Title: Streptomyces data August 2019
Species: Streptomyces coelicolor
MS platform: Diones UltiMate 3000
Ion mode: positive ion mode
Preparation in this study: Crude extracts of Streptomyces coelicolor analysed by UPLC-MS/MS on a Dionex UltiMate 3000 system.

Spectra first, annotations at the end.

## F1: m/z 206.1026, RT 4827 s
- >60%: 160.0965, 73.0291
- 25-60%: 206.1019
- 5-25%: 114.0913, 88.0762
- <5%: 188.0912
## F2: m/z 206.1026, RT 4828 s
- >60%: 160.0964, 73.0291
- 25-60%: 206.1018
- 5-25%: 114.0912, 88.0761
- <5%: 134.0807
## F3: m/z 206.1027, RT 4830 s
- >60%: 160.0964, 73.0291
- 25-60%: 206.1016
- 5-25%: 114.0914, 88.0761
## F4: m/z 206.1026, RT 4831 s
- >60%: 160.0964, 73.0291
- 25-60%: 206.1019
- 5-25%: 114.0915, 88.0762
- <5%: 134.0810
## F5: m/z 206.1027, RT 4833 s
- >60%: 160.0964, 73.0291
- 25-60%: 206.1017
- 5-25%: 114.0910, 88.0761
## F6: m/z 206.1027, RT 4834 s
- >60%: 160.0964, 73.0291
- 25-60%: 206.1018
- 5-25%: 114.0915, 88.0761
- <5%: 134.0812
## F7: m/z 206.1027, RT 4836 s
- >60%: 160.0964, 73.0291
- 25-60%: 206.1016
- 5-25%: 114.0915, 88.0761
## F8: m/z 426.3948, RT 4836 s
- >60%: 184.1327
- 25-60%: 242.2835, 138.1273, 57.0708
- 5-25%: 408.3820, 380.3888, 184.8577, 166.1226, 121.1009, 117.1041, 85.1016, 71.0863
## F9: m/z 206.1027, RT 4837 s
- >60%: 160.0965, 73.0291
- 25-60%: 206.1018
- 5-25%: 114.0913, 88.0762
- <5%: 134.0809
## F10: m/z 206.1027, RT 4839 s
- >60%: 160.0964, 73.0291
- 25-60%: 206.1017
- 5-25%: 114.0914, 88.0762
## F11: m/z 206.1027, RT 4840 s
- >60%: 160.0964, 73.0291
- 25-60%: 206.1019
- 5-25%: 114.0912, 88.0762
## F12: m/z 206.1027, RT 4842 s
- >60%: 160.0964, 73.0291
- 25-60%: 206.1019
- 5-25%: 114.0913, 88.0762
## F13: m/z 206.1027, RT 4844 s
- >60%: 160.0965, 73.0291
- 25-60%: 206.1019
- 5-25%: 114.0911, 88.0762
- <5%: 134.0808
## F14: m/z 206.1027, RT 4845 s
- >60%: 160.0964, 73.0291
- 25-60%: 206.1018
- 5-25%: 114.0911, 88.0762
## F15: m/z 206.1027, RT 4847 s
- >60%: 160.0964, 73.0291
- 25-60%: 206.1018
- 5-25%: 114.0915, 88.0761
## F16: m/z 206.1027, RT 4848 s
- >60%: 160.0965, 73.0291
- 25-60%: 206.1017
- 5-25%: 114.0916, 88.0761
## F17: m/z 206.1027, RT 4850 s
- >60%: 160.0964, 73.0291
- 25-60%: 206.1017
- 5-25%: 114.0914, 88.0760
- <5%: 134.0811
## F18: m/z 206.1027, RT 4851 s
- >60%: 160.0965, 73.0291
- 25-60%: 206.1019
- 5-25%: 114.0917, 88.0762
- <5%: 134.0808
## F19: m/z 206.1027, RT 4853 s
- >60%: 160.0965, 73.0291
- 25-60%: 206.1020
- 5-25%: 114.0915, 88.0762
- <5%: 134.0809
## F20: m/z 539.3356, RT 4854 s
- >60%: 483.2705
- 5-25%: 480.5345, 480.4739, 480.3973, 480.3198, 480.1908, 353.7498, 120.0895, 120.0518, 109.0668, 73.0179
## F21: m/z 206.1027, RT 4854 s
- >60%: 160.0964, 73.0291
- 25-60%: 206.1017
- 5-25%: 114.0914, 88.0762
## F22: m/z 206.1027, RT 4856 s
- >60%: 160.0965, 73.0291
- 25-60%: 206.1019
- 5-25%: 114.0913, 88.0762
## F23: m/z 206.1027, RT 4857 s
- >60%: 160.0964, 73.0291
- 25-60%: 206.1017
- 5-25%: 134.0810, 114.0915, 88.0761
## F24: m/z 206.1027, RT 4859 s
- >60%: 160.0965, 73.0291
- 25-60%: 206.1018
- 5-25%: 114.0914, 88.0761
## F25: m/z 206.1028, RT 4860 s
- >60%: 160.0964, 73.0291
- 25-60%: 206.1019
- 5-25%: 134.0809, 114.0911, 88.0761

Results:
F1 (206.1026): Likely formula C8H15NO5 ([M+H]+, ion C8H16NO5+).
Structure candidates for C8H15NO5 [M+H]+, most likely first: O=COCCN(CCO)CCOC=O (in silico) 12%; none of these 88%
Fragment ions: 206.1019 C8H16NO5+ precursor; 188.0912 C8H14NO4+ loss of H2O; 160.0965 C7H14NO3+ loss of CH2O2; 114.0913 C6H12NO+ loss of C2H4O4; 88.0762 C4H10NO+; 73.0291 C3H5O2+
F2 (206.1026): Likely formula C8H15NO5 ([M+H]+, ion C8H16NO5+). Class: Carboxylic acids and derivatives.
Structure candidates for C8H15NO5 [M+H]+, most likely first: O=COCCN(CCO)CCOC=O (in silico) 12%; none of these 88%
Fragment ions: 206.1018 C8H16NO5+ precursor; 160.0964 C7H14NO3+ loss of CH2O2; 134.0807 C5H12NO3+ loss of C3H4O2; 114.0912 C6H12NO+ loss of C2H4O4; 88.0761 C4H10NO+; 73.0291 C3H5O2+
F3 (206.1027): Likely formula C8H15NO5 ([M+H]+, ion C8H16NO5+).
Structure candidates for C8H15NO5 [M+H]+, most likely first: O=COCCN(CCO)CCOC=O (in silico) 12%; none of these 88%
Fragment ions: 206.1016 C8H16NO5+ precursor; 160.0964 C7H14NO3+ loss of CH2O2; 114.0914 C6H12NO+ loss of C2H4O4; 88.0761 C4H10NO+; 73.0291 C3H5O2+
F4 (206.1026): Likely formula C8H15NO5 ([M+H]+, ion C8H16NO5+). Class: Carboxylic acids and derivatives.
Structure candidates for C8H15NO5 [M+H]+, most likely first: O=COCCN(CCO)CCOC=O (in silico) 12%; none of these 88%
Fragment ions: 206.1019 C8H16NO5+ precursor; 160.0964 C7H14NO3+ loss of CH2O2; 134.0810 C5H12NO3+ loss of C3H4O2; 114.0915 C6H12NO+ loss of C2H4O4; 88.0762 C4H10NO+; 73.0291 C3H5O2+
F5 (206.1027): Likely formula C8H15NO5 ([M+H]+, ion C8H16NO5+). Class: Carboxylic acids and derivatives.
Structure candidates for C8H15NO5 [M+H]+, most likely first: O=COCCN(CCO)CCOC=O (in silico) 12%; none of these 88%
Fragment ions: 206.1017 C8H16NO5+ precursor; 160.0964 C7H14NO3+ loss of CH2O2; 114.0910 C6H12NO+ loss of C2H4O4; 88.0761 C4H10NO+; 73.0291 C3H5O2+
F6 (206.1027): Likely formula C8H15NO5 ([M+H]+, ion C8H16NO5+). Class: Carboxylic acids and derivatives.
Structure candidates for C8H15NO5 [M+H]+, most likely first: O=COCCN(CCO)CCOC=O (in silico) 12%; none of these 88%
Fragment ions: 206.1018 C8H16NO5+ precursor; 160.0964 C7H14NO3+ loss of CH2O2; 134.0812 C5H12NO3+ loss of C3H4O2; 114.0915 C6H12NO+ loss of C2H4O4; 88.0761 C4H10NO+; 73.0291 C3H5O2+
F7 (206.1027): Likely formula C8H15NO5 ([M+H]+, ion C8H16NO5+). Class: Carboxylic acids and derivatives.
Structure candidates for C8H15NO5 [M+H]+, most likely first: O=COCCN(CCO)CCOC=O (in silico) 12%; none of these 88%
Fragment ions: 206.1016 C8H16NO5+ precursor; 160.0964 C7H14NO3+ loss of CH2O2; 114.0915 C6H12NO+ loss of C2H4O4; 88.0761 C4H10NO+; 73.0291 C3H5O2+
F8 (426.3948): Likely formula C26H51NO3 ([M+H]+, ion C26H52NO3+). Class: Fatty Acyls.
Structure candidates for C26H51NO3 [M+H]+, most likely first: CCCCCCCCCCCCCCCCNC(=O)CCCCCCCCC(=O)O (in silico) 20%; none of these 80%
Fragment ions: 408.3820 C26H50NO2+ loss of H2O; 380.3888 C25H50NO+ loss of CH2O2; 242.2835 C16H36N+; 184.1327 C10H18NO2+; 166.1226 C10H16NO+; 138.1273 C9H16N+; 121.1009 C9H13+; 85.1016 C6H13+; 71.0863 C5H11+; 57.0708 C4H9+
F9 (206.1027): Likely formula C8H15NO5 ([M+H]+, ion C8H16NO5+). Class: Carboxylic acids and derivatives.
Structure candidates for C8H15NO5 [M+H]+, most likely first: O=COCCN(CCO)CCOC=O (in silico) 12%; none of these 88%
Fragment ions: 206.1018 C8H16NO5+ precursor; 160.0965 C7H14NO3+ loss of CH2O2; 134.0809 C5H12NO3+ loss of C3H4O2; 114.0913 C6H12NO+ loss of C2H4O4; 88.0762 C4H10NO+; 73.0291 C3H5O2+
F10 (206.1027): Likely formula C8H15NO5 ([M+H]+, ion C8H16NO5+).
Structure candidates for C8H15NO5 [M+H]+, most likely first: O=COCCN(CCO)CCOC=O (in silico) 12%; none of these 88%
Fragment ions: 206.1017 C8H16NO5+ precursor; 160.0964 C7H14NO3+ loss of CH2O2; 114.0914 C6H12NO+ loss of C2H4O4; 88.0762 C4H10NO+; 73.0291 C3H5O2+
F11 (206.1027): Likely formula C8H15NO5 ([M+H]+, ion C8H16NO5+). Class: Carboxylic acids and derivatives.
Structure candidates for C8H15NO5 [M+H]+, most likely first: O=COCCN(CCO)CCOC=O (in silico) 12%; none of these 88%
Fragment ions: 206.1019 C8H16NO5+ precursor; 160.0964 C7H14NO3+ loss of CH2O2; 114.0912 C6H12NO+ loss of C2H4O4; 88.0762 C4H10NO+; 73.0291 C3H5O2+
F12 (206.1027): Likely formula C8H15NO5 ([M+H]+, ion C8H16NO5+). Class: Carboxylic acids and derivatives.
Structure candidates for C8H15NO5 [M+H]+, most likely first: O=COCCN(CCO)CCOC=O (in silico) 12%; none of these 88%
Fragment ions: 206.1019 C8H16NO5+ precursor; 160.0964 C7H14NO3+ loss of CH2O2; 114.0913 C6H12NO+ loss of C2H4O4; 88.0762 C4H10NO+; 73.0291 C3H5O2+
F13 (206.1027): Likely formula C8H15NO5 ([M+H]+, ion C8H16NO5+). Class: Carboxylic acids and derivatives.
Structure candidates for C8H15NO5 [M+H]+, most likely first: O=COCCN(CCO)CCOC=O (in silico) 12%; none of these 88%
Fragment ions: 206.1019 C8H16NO5+ precursor; 160.0965 C7H14NO3+ loss of CH2O2; 134.0808 C5H12NO3+ loss of C3H4O2; 114.0911 C6H12NO+ loss of C2H4O4; 88.0762 C4H10NO+; 73.0291 C3H5O2+
F14 (206.1027): Likely formula C8H15NO5 ([M+H]+, ion C8H16NO5+). Class: Carboxylic acids and derivatives.
Structure candidates for C8H15NO5 [M+H]+, most likely first: O=COCCN(CCO)CCOC=O (in silico) 12%; none of these 88%
Fragment ions: 206.1018 C8H16NO5+ precursor; 160.0964 C7H14NO3+ loss of CH2O2; 114.0911 C6H12NO+ loss of C2H4O4; 88.0762 C4H10NO+; 73.0291 C3H5O2+
F15 (206.1027): Likely formula C8H15NO5 ([M+H]+, ion C8H16NO5+). Class: Carboxylic acids and derivatives.
Structure candidates for C8H15NO5 [M+H]+, most likely first: O=COCCN(CCO)CCOC=O (in silico) 12%; none of these 88%
Fragment ions: 206.1018 C8H16NO5+ precursor; 160.0964 C7H14NO3+ loss of CH2O2; 114.0915 C6H12NO+ loss of C2H4O4; 88.0761 C4H10NO+; 73.0291 C3H5O2+
F16 (206.1027): Likely formula C8H15NO5 ([M+H]+, ion C8H16NO5+). Class: Carboxylic acids and derivatives.
Structure candidates for C8H15NO5 [M+H]+, most likely first: O=COCCN(CCO)CCOC=O (in silico) 12%; none of these 88%
Fragment ions: 206.1017 C8H16NO5+ precursor; 160.0965 C7H14NO3+ loss of CH2O2; 114.0916 C6H12NO+ loss of C2H4O4; 88.0761 C4H10NO+; 73.0291 C3H5O2+
F17 (206.1027): Likely formula C8H15NO5 ([M+H]+, ion C8H16NO5+). Class: Carboxylic acids and derivatives.
Structure candidates for C8H15NO5 [M+H]+, most likely first: O=COCCN(CCO)CCOC=O (in silico) 12%; none of these 88%
Fragment ions: 206.1017 C8H16NO5+ precursor; 160.0964 C7H14NO3+ loss of CH2O2; 134.0811 C5H12NO3+ loss of C3H4O2; 114.0914 C6H12NO+ loss of C2H4O4; 88.0760 C4H10NO+; 73.0291 C3H5O2+
F18 (206.1027): Likely formula C8H15NO5 ([M+H]+, ion C8H16NO5+).
Structure candidates for C8H15NO5 [M+H]+, most likely first: O=COCCN(CCO)CCOC=O (in silico) 12%; none of these 88%
Fragment ions: 206.1019 C8H16NO5+ precursor; 160.0965 C7H14NO3+ loss of CH2O2; 134.0808 C5H12NO3+ loss of C3H4O2; 114.0917 C6H12NO+ loss of C2H4O4; 88.0762 C4H10NO+; 73.0291 C3H5O2+
F19 (206.1027): Likely formula C8H15NO5 ([M+H]+, ion C8H16NO5+). Class: Carboxylic acids and derivatives.
Structure candidates for C8H15NO5 [M+H]+, most likely first: O=COCCN(CCO)CCOC=O (in silico) 12%; none of these 88%
Fragment ions: 206.1020 C8H16NO5+ precursor; 160.0965 C7H14NO3+ loss of CH2O2; 134.0809 C5H12NO3+ loss of C3H4O2; 114.0915 C6H12NO+ loss of C2H4O4; 88.0762 C4H10NO+; 73.0291 C3H5O2+
F20 (539.3356): No annotation.
F21 (206.1027): Likely formula C8H15NO5 ([M+H]+, ion C8H16NO5+). Class: Carboxylic acids and derivatives.
Structure candidates for C8H15NO5 [M+H]+, most likely first: O=COCCN(CCO)CCOC=O (in silico) 12%; none of these 88%
Fragment ions: 206.1017 C8H16NO5+ precursor; 160.0964 C7H14NO3+ loss of CH2O2; 114.0914 C6H12NO+ loss of C2H4O4; 88.0762 C4H10NO+; 73.0291 C3H5O2+
F22 (206.1027): Likely formula C8H15NO5 ([M+H]+, ion C8H16NO5+). Class: Carboxylic acids and derivatives.
Structure candidates for C8H15NO5 [M+H]+, most likely first: O=COCCN(CCO)CCOC=O (in silico) 12%; none of these 88%
Fragment ions: 206.1019 C8H16NO5+ precursor; 160.0965 C7H14NO3+ loss of CH2O2; 114.0913 C6H12NO+ loss of C2H4O4; 88.0762 C4H10NO+; 73.0291 C3H5O2+
F23 (206.1027): Likely formula C8H15NO5 ([M+H]+, ion C8H16NO5+). Class: Carboxylic acids and derivatives.
Structure candidates for C8H15NO5 [M+H]+, most likely first: O=COCCN(CCO)CCOC=O (in silico) 12%; none of these 88%
Fragment ions: 206.1017 C8H16NO5+ precursor; 160.0964 C7H14NO3+ loss of CH2O2; 134.0810 C5H12NO3+ loss of C3H4O2; 114.0915 C6H12NO+ loss of C2H4O4; 88.0761 C4H10NO+; 73.0291 C3H5O2+
F24 (206.1027): Likely formula C8H15NO5 ([M+H]+, ion C8H16NO5+). Class: Carboxylic acids and derivatives.
Structure candidates for C8H15NO5 [M+H]+, most likely first: O=COCCN(CCO)CCOC=O (in silico) 12%; none of these 88%
Fragment ions: 206.1018 C8H16NO5+ precursor; 160.0965 C7H14NO3+ loss of CH2O2; 114.0914 C6H12NO+ loss of C2H4O4; 88.0761 C4H10NO+; 73.0291 C3H5O2+
F25 (206.1028): Likely formula C8H15NO5 ([M+H]+, ion C8H16NO5+). Class: Carboxylic acids and derivatives.
Structure candidates for C8H15NO5 [M+H]+, most likely first: O=COCCN(CCO)CCOC=O (in silico) 12%; none of these 88%
Fragment ions: 206.1019 C8H16NO5+ precursor; 160.0964 C7H14NO3+ loss of CH2O2; 134.0809 C5H12NO3+ loss of C3H4O2; 114.0911 C6H12NO+ loss of C2H4O4; 88.0761 C4H10NO+; 73.0291 C3H5O2+
